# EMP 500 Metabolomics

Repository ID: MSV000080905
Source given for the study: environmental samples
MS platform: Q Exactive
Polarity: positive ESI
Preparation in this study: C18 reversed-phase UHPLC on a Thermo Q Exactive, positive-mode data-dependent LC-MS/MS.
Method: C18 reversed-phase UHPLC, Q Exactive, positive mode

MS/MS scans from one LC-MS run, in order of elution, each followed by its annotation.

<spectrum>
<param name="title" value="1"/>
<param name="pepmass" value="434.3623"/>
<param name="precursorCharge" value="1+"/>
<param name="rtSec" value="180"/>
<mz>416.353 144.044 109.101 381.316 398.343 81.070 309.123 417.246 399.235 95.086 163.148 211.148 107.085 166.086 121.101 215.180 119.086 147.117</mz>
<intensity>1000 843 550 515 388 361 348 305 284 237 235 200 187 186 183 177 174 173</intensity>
<label>"C27H46NO2+" "C9H6NO+" "C8H13+" "C27H41O+" "C27H44NO+" "C6H9+" "" "" "" "C7H11+" "C12H19+" "C16H19+" "C8H11+" "C9H12NO2+" "C9H13+" "C16H23+" "C9H11+" "C11H15+"</label>
</spectrum>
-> Composition C27H48NO3+; not identified further. Class: Steroids and steroid derivatives.
Structure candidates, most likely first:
CC(CC(=O)OCC(C)(C)N)C1CCC2C3CCC4CC(O)CCC4(C)C3CCC12C as [M+H]+, p=0.08
CCCNC(=O)CCC(C)C1CCC2C3CCC4CC(O)CCC4(C)C3CC(O)C12C as [M+H]+, p=0.05
C=CCOC(=O)CCC(C)C1CCC2C3CCC4CC(O)CCC4(C)C3CCC12C as [M+NH4]+, p=0.05
Secalciferol, C=C1CCC(O)CC1=CC=C1CCCC2(C)C1CCC2C(C)CCC(O)C(C)(C)O as [M+NH4]+, p=0.05
Calcitriol, C=C1C(=CC=C2CCCC3(C)C2CCC3C(C)CCCC(C)(C)O)CC(O)CC1O as [M+NH4]+, p=0.03
something else, p=0.74

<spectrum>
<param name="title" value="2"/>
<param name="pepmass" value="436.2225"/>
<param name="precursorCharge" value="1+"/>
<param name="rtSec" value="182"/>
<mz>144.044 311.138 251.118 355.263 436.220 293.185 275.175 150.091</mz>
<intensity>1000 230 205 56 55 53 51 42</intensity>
<label>"C9H6NO+" "C18H19N2O3+" "C16H15N2O+" "" "C25H30N3O4+ precursor" "C16H25N2O3+" "C16H23N2O2+" "C9H12NO+"</label>
</spectrum>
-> Composition C25H30N3O4+; not identified further. Class: Indoles and derivatives.

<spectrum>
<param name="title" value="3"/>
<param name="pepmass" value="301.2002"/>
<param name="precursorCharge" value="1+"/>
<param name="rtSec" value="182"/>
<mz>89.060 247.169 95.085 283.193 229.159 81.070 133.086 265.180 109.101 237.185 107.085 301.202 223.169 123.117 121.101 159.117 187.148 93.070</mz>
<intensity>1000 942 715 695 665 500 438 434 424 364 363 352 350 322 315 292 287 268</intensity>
<label>"C4H9O2+" "C16H23O2+" "C7H11+" "" "C16H21O+" "C6H9+" "C6H13O3+" "C16H25O3+" "C8H13+" "C15H25O2+" "C8H11+" "C16H29O5+ precursor" "C14H23O2+" "C9H15+" "C9H13+" "C12H15+" "C14H19+" "C7H9+"</label>
</spectrum>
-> Likely formula C16H28O5 ([M+H]+, ion C16H29O5+).

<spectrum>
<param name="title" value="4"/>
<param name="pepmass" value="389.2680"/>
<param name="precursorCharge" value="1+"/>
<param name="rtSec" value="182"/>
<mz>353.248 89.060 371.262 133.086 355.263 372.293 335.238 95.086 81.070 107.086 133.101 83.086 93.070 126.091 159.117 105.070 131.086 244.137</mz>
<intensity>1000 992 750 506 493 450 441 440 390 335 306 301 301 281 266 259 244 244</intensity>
<label>"C24H33O2+" "" "" "" "" "" "C24H31O+" "C7H11+" "C6H9+" "C8H11+" "C10H13+" "C6H11+" "C7H9+" "" "C12H15+" "C8H9+" "C10H11+" ""</label>
</spectrum>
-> Composition C24H37O4+; not identified further. Class: Steroids and steroid derivatives.

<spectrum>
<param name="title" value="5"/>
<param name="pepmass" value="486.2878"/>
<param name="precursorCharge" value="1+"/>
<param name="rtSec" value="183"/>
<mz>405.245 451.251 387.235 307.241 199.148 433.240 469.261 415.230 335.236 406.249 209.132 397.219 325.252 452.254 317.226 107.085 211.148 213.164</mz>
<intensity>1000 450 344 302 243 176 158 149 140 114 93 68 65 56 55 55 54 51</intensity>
<label>"C24H37O3S+" "C25H39O5S+" "C24H35O2S+" "C23H31+" "C15H19+" "C25H37O4S+" "C25H41O6S+" "C25H35O3S+" "C24H31O+" "" "C16H17+" "C25H33O2S+" "C23H33O+" "" "C24H29+" "C8H11+" "C16H19+" "C16H21+"</label>
</spectrum>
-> Likely formula C25H40O6S ([M+NH4]+, ion C25H44NO6S+). Class: Steroids and steroid derivatives.

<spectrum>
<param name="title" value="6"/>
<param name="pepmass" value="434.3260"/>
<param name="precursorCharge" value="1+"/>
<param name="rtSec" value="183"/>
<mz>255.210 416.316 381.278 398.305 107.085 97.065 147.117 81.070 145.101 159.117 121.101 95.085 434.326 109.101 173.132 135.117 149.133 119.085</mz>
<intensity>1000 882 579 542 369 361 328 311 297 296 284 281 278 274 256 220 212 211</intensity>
<label>"C19H27+" "C26H42NO3+" "C26H37O2+" "C26H40NO2+" "C8H11+" "C6H9O+" "C11H15+" "C6H9+" "C11H13+" "C12H15+" "C9H13+" "C7H11+" "C26H44NO4+ precursor" "C8H13+" "C13H17+" "C10H15+" "C11H17+" "C9H11+"</label>
</spectrum>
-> Composition C26H44NO4+; not identified further. Class: Steroids and steroid derivatives.

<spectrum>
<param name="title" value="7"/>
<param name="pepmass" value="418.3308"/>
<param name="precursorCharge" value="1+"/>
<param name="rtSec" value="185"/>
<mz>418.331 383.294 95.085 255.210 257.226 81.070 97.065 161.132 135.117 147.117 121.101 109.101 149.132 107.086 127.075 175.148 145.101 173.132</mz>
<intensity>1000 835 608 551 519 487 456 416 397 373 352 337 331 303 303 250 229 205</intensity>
<label>"C26H44NO3+ precursor" "C26H39O2+" "C7H11+" "C19H27+" "C19H29+" "C6H9+" "C6H9O+" "C12H17+" "C10H15+" "C11H15+" "C9H13+" "C8H13+" "C11H17+" "C8H11+" "C7H11O2+" "C13H19+" "C11H13+" "C13H17+"</label>
</spectrum>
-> Composition C26H44NO3+; not identified further. Class: Steroids and steroid derivatives.

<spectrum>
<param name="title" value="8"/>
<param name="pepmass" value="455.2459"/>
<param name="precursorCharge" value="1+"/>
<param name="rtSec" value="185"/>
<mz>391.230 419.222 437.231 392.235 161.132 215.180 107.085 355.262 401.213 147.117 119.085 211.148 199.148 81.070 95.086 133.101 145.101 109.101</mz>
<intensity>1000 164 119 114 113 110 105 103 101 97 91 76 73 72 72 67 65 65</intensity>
<label>"C23H35O3S+" "" "" "" "C12H17+" "C16H23+" "C8H11+" "C24H35O2+" "C24H33O3S+" "C11H15+" "C9H11+" "C16H19+" "C15H19+" "C6H9+" "C7H11+" "C10H13+" "C11H13+" "C8H13+"</label>
</spectrum>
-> Level 4: C24H39O6S+.
